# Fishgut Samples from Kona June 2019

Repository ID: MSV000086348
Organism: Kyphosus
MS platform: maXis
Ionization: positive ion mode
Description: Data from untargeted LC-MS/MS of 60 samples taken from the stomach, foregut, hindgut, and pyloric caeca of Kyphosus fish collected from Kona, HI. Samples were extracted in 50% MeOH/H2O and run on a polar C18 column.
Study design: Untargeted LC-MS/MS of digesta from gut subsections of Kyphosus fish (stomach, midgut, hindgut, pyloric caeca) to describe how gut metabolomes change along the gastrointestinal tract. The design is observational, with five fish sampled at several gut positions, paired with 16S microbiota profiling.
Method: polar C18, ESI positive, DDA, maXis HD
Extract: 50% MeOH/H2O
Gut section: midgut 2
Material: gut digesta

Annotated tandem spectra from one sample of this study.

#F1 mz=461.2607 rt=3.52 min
86.096 , 36 [C5H12N+]; 132.102 , 28 [C6H14NO2+]; 173.129 , 31 [C8H17N2O2+]; 183.113 , 45 [C9H15N2O2+]; 197.129 , 61 [C10H17N2O2+]; 201.123 , 19 [C9H17N2O3+]; 203.103 , 68 [C8H15N2O4+]; 215.139 , 39 [C10H19N2O3+]
231.098 , 36 [C9H15N2O5+]; 243.134 , 100 [C11H19N2O4+]
Call: C20H37N4O8+; most likely C20H36N4O8 as [M+H]+. No structure assigned. Estimated probability 0.99.
Chance of each structure for C20H36N4O8 [M+H]+: CC(C)CC(NC(=O)C(CCC(=O)O)NC(=O)C(NC(=O)C(N)C(C)C)C(C)O)C(=O)O (in silico): 0.09; CCC(C)C(NC(=O)C(CCC(=O)O)NC(=O)C(NC(=O)C(N)C(C)C)C(C)O)C(=O)O (in silico): 0.06; not listed: 0.85

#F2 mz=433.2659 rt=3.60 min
86.096 , 24 [C5H12N+]; 101.071 , 7 [C4H9N2O+]; 142.123 , 4 [C8H16NO+]; 143.119 , 6 [C7H15N2O+]; 187.144 , 100 [C9H19N2O2+]; 188.148 , 11; 199.181 , 4; 215.139 , 24 [C10H19N2O3+]
216.142 , 4; 219.134 , 10 [C9H19N2O4+]
Call: C19H37N4O7+; most likely C19H36N4O7 as [M+H]+. No structure assigned. Likely class: Polypeptides. Estimated probability 0.99.

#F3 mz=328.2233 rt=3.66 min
85.028 , 38 [C4H5O2+]; 86.096 , 12 [C5H12N+]; 91.055 , 12 [C7H7+]; 95.085 , 12 [C7H11+]; 119.049 , 13 [C8H7O+]; 120.082 , 11; 123.080 , 35 [C8H11O+]; 136.076 , 58 [C8H10NO+]
151.075 , 19 [C9H11O2+]; 215.139 , 100 [C10H19N2O3+]
Call: C16H30N3O4+; most likely C16H29N3O4 as [M+H]+. No structure assigned. Estimated probability 0.96.

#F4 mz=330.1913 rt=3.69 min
85.029 , 79 [C4H5O2+]; 110.073 , 25; 119.049 , 25 [C8H7O+]; 120.082 , 46; 123.080 , 88 [C8H11O+]; 136.076 , 100 [C8H10NO+]; 151.076 , 61 [C9H11O2+]; 159.113 , 24
169.087 , 27 [C9H13O3+]; 330.191 , 29 [precursor]
Call: [M+H]+ of CAR 9:2;O2, C16H27NO6 (rule-based lipid annotation).

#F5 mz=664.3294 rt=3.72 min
159.113 , 16 [C7H15N2O2+]; 187.108 , 19 [C8H15N2O3+]; 213.088 , 6; 221.128 , 5 [C12H17N2O2+]; 230.114 , 100 [C9H16N3O4+]; 231.116 , 14; 270.145 , 32 [C12H20N3O4+]; 288.156 , 23
377.182 , 12; 417.214 , 8
Call: C30H46N7O10+; most likely C30H45N7O10 as [M+H]+. No structure assigned. Estimated probability 0.97.
Chance of each structure for C30H45N7O10 [M+H]+: CC(C)C(NC(=O)C(N)CO)C(=O)NC(C(=O)NC(Cc1ccccc1)C(=O)N1CCCC1C(=O)NC(CC(N)=O)C(=O)O)C(C)O (in silico): 0.13; not listed: 0.87

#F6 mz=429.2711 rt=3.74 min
86.097 , 5 [C5H12N+]; 101.071 , 5 [C4H9N2O+]; 128.107 , 4 [C7H14NO+]; 173.128 , 44 [C8H17N2O2+]; 174.133 , 4; 183.149 , 7 [C10H19N2O+]; 201.123 , 8 [C9H17N2O3+]; 215.139 , 10 [C10H19N2O3+]
229.155 , 100 [C11H21N2O3+]; 230.158 , 13
Call: C20H37N4O6+; most likely C20H36N4O6 as [M+H]+. No structure assigned. Estimated probability 0.99.
Chance of each structure for C20H36N4O6 [M+H]+: CCC(C)C(NC(=O)C1CCCN1C(=O)C(NC(=O)C(N)C(C)O)C(C)C)C(=O)O (in silico): 0.07; CC(C)CC(NC(=O)C1CCCN1C(=O)C(NC(=O)C(N)C(C)O)C(C)C)C(=O)O (in silico): 0.06; not listed: 0.87

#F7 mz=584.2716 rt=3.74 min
120.081 , 68 [C8H10N+]; 171.113 , 75 [C8H15N2O2+]; 199.108 , 100 [C9H15N2O3+]; 217.133 , 96 [C13H17N2O+]; 237.124 , 89 [C12H17N2O3+]; 239.103 , 66 [C11H15N2O4+]; 245.129 , 80 [C14H17N2O2+]; 346.177 , 60 [C18H24N3O4+]
437.203 , 79 [C20H29N4O7+]; 584.271 , 77 [precursor]
Call: C29H38N5O8+; most likely C29H37N5O8 as [M+H]+. No structure assigned. Estimated probability 0.95.
Chance of each structure for C29H37N5O8 [M+H]+: CC(O)C(NC(=O)C1CCCN1C(=O)C(N)Cc1ccccc1)C(=O)NC(Cc1ccc(O)cc1)C(=O)NCC(=O)O (in silico): 0.23; not listed: 0.77

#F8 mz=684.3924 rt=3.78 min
185.091 , 44 [C8H13N2O3+]; 215.139 , 67 [C10H19N2O3+]; 256.130 , 100 [C11H18N3O4+]; 316.188 , 41; 341.219 , 33 [C16H29N4O4+]; 369.213 , 30; 452.250 , 33; 470.260 , 82 [C21H36N5O7+]
471.261 , 27; 684.390 , 31 [precursor]
Call: C31H54N7O10+; most likely C31H53N7O10 as [M+H]+. No structure assigned. Likely class: Polypeptides. Estimated probability 0.98.

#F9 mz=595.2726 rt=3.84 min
120.081 , 19 [C8H10N+]; 162.092 , 7 [C10H12NO+]; 202.082 , 11 [C7H12N3O4+]; 207.113 , 100 [C11H15N2O2+]; 208.115 , 13; 230.077 , 26 [C8H12N3O5+]; 235.107 , 23 [C12H15N2O3+]; 247.129 , 6
262.119 , 6 [C13H16N3O3+]; 464.175 , 7
Call: C26H39N6O10+; most likely C26H38N6O10 as [M+H]+. No structure assigned. Estimated probability 0.91.

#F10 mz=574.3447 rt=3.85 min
86.096 , 33 [C5H12N+]; 199.181 , 90 [C11H23N2O+]; 203.103 , 79 [C8H15N2O4+]; 215.139 , 11 [C10H19N2O3+]; 227.176 , 50 [C12H23N2O2+]; 229.119 , 31 [C10H17N2O4+]; 231.098 , 100 [C9H15N2O5+]; 310.213 , 13 [C16H28N3O3+]
328.223 , 14 [C16H30N3O4+]; 348.177 , 31 [C14H26N3O7+]
Call: C26H48N5O9+; most likely C26H47N5O9 as [M+H]+. No structure assigned. Estimated probability 0.99.

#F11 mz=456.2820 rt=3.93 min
86.096 , 19 [C5H12N+]; 116.070 , 13 [C5H10NO2+]; 141.102 , 10 [C7H13N2O+]; 155.118 , 14 [C8H15N2O+]; 183.113 , 17 [C9H15N2O2+]; 200.140 , 100 [C9H18N3O2+]; 201.143 , 10; 215.140 , 6 [C10H19N2O3+]
228.134 , 22 [C10H18N3O3+]; 229.153 , 14
Call: C21H38N5O6+; most likely C21H37N5O6 as [M+H]+. No structure assigned. Estimated probability 0.98.
Chance of each structure for C21H37N5O6 [M+H]+: CC(C)CC(NC(=O)C(N)CC(N)=O)C(=O)NC(CC(C)C)C(=O)N1CCCC1C(=O)O (in silico): 0.05; CCC(C)C(NC(=O)C(N)CC(N)=O)C(=O)NC(CC(C)C)C(=O)N1CCCC1C(=O)O (in silico): 0.04; CCC(C)C(NC(=O)C(CC(C)C)NC(=O)C(N)CC(N)=O)C(=O)N1CCCC1C(=O)O (in silico): 0.03; not listed: 0.88

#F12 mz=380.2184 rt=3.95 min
84.081 , 11 [C5H10N+]; 86.097 , 25 [C5H12N+]; 101.071 , 9 [C4H9N2O+]; 120.081 , 14 [C8H10N+]; 135.079 , 16 [C7H9N3+•]; 142.122 , 13; 143.119 , 7; 187.144 , 100 [C9H19N2O2+]
189.123 , 6 [C8H17N2O3+]; 256.096 , 5
Call: C19H30N3O5+; most likely C19H29N3O5 as [M+H]+. No structure assigned. Estimated probability 0.95.
Chance of each structure for C19H29N3O5 [M+H]+: Thr-Ile-Phe, CCC(C)C(NC(=O)C(N)C(C)O)C(=O)NC(Cc1ccccc1)C(=O)O: 0.44; Thr-Leu-Phe, CC(C)CC(NC(=O)C(N)C(C)O)C(=O)NC(Cc1ccccc1)C(=O)O: 0.07; not listed: 0.49
